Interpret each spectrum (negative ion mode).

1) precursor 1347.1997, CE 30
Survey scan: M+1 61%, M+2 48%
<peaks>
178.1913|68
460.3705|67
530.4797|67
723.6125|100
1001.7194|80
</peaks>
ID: Unknown. Elutes at 17.3 min.

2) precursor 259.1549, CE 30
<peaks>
59.0139|77 C2H3O2-
87.0084|100 C3H3O3-
259.1552|48 precursor
</peaks>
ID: The ion is C13H23O5-. Elutes at 17.4 min.

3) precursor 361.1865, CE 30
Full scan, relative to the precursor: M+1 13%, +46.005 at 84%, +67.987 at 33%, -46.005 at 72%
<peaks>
59.0138|100 C2H3O2-
73.0295|24 C3H5O2-
155.8433|21
176.1119|21
245.0854|23
302.1711|24
</peaks>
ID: The ion is C17H29O8-. Elutes at 17.4 min.

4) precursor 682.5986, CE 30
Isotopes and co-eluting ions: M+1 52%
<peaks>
254.2488|4
284.2593|2
309.3164|4 C21H41O-
337.3102|2
354.3369|2
355.3213|4
380.3532|8 C24H46NO2-
396.3477|3
574.5569|6 C38H72NO2-
590.5505|2
592.5598|4
604.5668|4
622.5778|100 C39H76NO4- loss of C2H4O2
623.5814|16
</peaks>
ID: The ion is C41H80NO6-. Elutes at 17.4 min.

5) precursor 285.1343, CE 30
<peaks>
51.0331|20
59.0137|100 C2H3O2-
73.9234|19
121.0289|25 C7H5O2-
</peaks>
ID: The ion is C14H21O6-. Elutes at 17.3 min.

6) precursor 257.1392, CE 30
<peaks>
57.0344|45 C3H5O-
59.0140|38 C2H3O2-
73.0297|28 C3H5O2-
97.0664|46 C6H9O-
113.0607|33 C6H9O2-
166.8047|30
215.0935|31
239.0947|30
257.1397|100 precursor
</peaks>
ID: The ion is C13H21O5-. Elutes at 17.3 min.

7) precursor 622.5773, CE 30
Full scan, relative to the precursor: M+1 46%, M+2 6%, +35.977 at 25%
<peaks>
223.2068|3 C15H27O-
236.2387|3 C16H30N-
254.2480|7 C16H32NO-
284.2595|3 C17H34NO2-
309.3163|12 C21H41O-
337.3118|4 C22H41O2-
354.3388|5 C22H44NO2-
355.3206|7
380.3529|14 C24H46NO2-
396.3476|6 C24H46NO3-
574.5573|9 C38H72NO2- loss of CH4O2
590.5477|2
604.5671|4 C39H74NO3- loss of H2O
622.5778|100 precursor
</peaks>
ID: The ion is C39H76NO4-. Elutes at 17.3 min.

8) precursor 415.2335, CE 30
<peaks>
59.0139|100 C2H3O2-
87.0085|41 C3H3O3-
143.0710|28 C7H11O3-
415.2346|34 precursor
</peaks>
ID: The ion is C21H35O8-. Elutes at 17.3 min.

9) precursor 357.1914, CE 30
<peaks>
59.0139|100 C2H3O2-
87.0087|36 C3H3O3-
143.0720|29 C7H11O3-
302.7777|25
</peaks>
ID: The ion is C18H29O7-. Elutes at 17.3 min.

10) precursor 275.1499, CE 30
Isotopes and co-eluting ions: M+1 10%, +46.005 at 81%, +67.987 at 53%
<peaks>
59.0139|100 C2H3O2-
143.0714|55 C7H11O3-
275.1514|54 precursor
</peaks>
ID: The ion is C13H23O6-. Elutes at 17.4 min.

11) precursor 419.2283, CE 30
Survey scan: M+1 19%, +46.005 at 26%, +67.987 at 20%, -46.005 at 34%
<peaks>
55.9145|32
57.0348|50 C3H5O-
59.0139|100 C2H3O2-
87.0088|37 C3H3O3-
97.0661|61 C6H9O-
99.0451|54 C5H7O2-
</peaks>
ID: The ion is C20H35O9-. Elutes at 17.3 min.

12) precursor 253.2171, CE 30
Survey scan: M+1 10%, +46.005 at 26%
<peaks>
67.9792|14
70.0149|12
123.1337|13
209.1546|73 C13H21O2- loss of C3H8
225.0570|16
253.2166|100 precursor
</peaks>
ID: The ion is C16H29O2-. Possibly formed in the source. Elutes at 17.4 min.

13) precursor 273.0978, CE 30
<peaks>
59.0140|100 C2H3O2-
84.9749|22
87.0089|38 C3H3O3-
99.9520|25
213.0777|93 C10H13O5- loss of C2H4O2
273.0997|50 precursor
</peaks>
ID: The ion is C12H17O7-. Elutes at 17.3 min.

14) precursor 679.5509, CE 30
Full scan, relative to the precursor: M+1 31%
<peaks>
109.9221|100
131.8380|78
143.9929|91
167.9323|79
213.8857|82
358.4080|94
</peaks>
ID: Unknown. Elutes at 17.3 min.

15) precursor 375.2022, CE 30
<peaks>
57.0345|16 C3H5O-
59.0138|100 C2H3O2-
87.0088|31 C3H3O3-
97.9987|16
123.1550|15
</peaks>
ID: The ion is C18H31O8-. Elutes at 17.3 min.

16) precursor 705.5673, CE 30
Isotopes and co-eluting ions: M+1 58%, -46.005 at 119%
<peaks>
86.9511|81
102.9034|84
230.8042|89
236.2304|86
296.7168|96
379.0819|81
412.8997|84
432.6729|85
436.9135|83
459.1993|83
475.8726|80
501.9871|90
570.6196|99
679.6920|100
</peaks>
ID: Unassigned. Elutes at 17.3 min.

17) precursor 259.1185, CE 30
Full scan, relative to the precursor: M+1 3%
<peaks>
59.0138|53 C2H3O2-
87.0086|64 C3H3O3-
111.0818|18 C7H11O-
143.0711|17 C7H11O3-
171.1051|14
203.1232|13
248.0119|19
259.1191|100 precursor
</peaks>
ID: The ion is C12H19O6-. Elutes at 17.4 min.

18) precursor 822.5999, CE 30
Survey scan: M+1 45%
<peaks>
140.0123|6 C2H7NO4P-
150.8543|3
155.1059|3
259.2429|7 C19H31-
267.8563|3
281.2524|5
303.2330|100 C20H31O2-
304.2357|6
319.0572|4
339.3271|51 C22H43O2-
340.3325|3
536.3708|8 C27H55NO7P-
662.5963|4
822.5995|11 precursor
</peaks>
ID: Fragments are those of a phosphatidylethanolamine. Mass fits PE 20:4_22:0, C47H86NO8P, as [M-H]-. Chain lengths come from the fragments; sn-positions and double-bond positions are open. Elutes at 17.3 min.

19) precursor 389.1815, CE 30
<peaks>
59.0138|100 C2H3O2-
87.0087|5 C3H3O3-
99.0455|3
113.0606|4
125.0601|3
169.0849|3
369.2845|5
</peaks>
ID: The ion is C18H29O9-. Elutes at 17.4 min.

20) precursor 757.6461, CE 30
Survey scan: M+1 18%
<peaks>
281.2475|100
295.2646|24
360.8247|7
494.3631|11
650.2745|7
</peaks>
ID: No confident match or formula. Elutes at 17.4 min.

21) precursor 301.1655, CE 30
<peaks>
59.0137|100 C2H3O2-
98.0498|23
121.0296|26 C7H5O2-
161.8123|24
248.2925|20
</peaks>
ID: The ion is C15H25O6-. Elutes at 17.4 min.

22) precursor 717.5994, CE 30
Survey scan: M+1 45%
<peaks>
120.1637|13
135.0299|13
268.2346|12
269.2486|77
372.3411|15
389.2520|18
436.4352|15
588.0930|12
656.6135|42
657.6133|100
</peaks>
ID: Not annotated. Elutes at 17.3 min.

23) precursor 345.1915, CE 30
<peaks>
59.0137|100 C2H3O2-
84.8761|13
87.0090|25 C3H3O3-
99.0459|15 C5H7O2-
113.0611|24 C6H9O2-
168.1620|16
203.9228|16
</peaks>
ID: The ion is C17H29O7-. Elutes at 17.3 min.

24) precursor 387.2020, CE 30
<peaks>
59.0138|100 C2H3O2-
87.0087|24 C3H3O3-
96.1287|23
99.0447|24 C5H7O2-
108.9503|27
143.0713|34 C7H11O3-
387.2029|51 precursor
</peaks>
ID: The ion is C19H31O8-. Elutes at 17.4 min.

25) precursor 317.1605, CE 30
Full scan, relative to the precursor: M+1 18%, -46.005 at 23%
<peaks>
59.0138|100 C2H3O2-
71.9980|15
87.0086|32 C3H3O3-
99.0454|45 C5H7O2-
143.0715|21 C7H11O3-
312.2195|14
317.1593|28 precursor
</peaks>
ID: The ion is C15H25O7-. Elutes at 17.4 min.

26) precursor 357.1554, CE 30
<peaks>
59.0139|100 C2H3O2-
87.0086|51 C3H3O3-
143.0718|55 C7H11O3-
</peaks>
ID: The ion is C17H25O8-. Elutes at 17.4 min.

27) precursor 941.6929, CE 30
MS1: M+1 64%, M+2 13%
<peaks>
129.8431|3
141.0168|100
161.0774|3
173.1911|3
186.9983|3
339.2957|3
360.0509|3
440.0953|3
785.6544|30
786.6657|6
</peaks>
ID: Not annotated. Elutes at 17.3 min.

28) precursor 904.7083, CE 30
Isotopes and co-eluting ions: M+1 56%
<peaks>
101.0241|43 C4H5O3-
113.0243|19 C5H5O3-
119.0348|45 C4H7O4-
179.0558|19 C6H11O6-
258.7145|9
303.2341|23
397.3706|11 C28H47N-•
445.2651|8 C19H41O11-
452.4108|100 C28H54NO3-
682.6364|21 C42H84NO5-
844.6871|59 C48H94NO10- loss of C2H4O2
</peaks>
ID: Ion C50H98NO12-, likely [M+CH3COO]- of C48H95NO10; structure open. Elutes at 17.3 min.

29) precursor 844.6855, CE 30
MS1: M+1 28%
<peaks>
89.0245|53 C3H5O3-
101.0246|43 C4H5O3-
113.0243|30 C5H5O3-
119.0351|38 C4H7O4-
143.0699|11
146.1634|11
179.0558|15 C6H11O6-
239.0058|11
281.2481|15 C18H33O2-
390.7273|11
452.4121|100 C28H54NO3-
807.9250|12
844.6809|37 precursor
</peaks>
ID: Ion C48H94NO10-, likely [M-H]- of C48H95NO10; structure open. Elutes at 17.4 min.

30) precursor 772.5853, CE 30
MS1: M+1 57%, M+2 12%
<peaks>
140.0120|10 C2H7NO4P-
148.9529|5
253.2184|14
267.2328|51 C17H31O2-
281.2491|35 C18H33O2-
281.2859|4
295.2641|100 C19H35O2-
296.2690|6
297.2793|34 C19H37O2-
311.2957|12 C20H39O2-
325.3126|14
339.3287|5
494.3322|4
772.5872|22 precursor
</peaks>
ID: PE 38:1, C43H84NO8P, [M-H]-; phosphatidylethanolamine by its class-specific fragments. Only the total of carbons and double bonds is known. Elutes at 17.3 min.

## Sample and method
Species: Caenorhabditis elegans
Instrument: Thermo Orbitrap ID-X Tribrid
Method: negative mode lipidomics, C18
Time: day 1 adult
Genotype: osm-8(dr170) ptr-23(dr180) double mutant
Medium: NGM plates with OP50, 51 mM NaCl
Material: whole worms (day 1 adults)
This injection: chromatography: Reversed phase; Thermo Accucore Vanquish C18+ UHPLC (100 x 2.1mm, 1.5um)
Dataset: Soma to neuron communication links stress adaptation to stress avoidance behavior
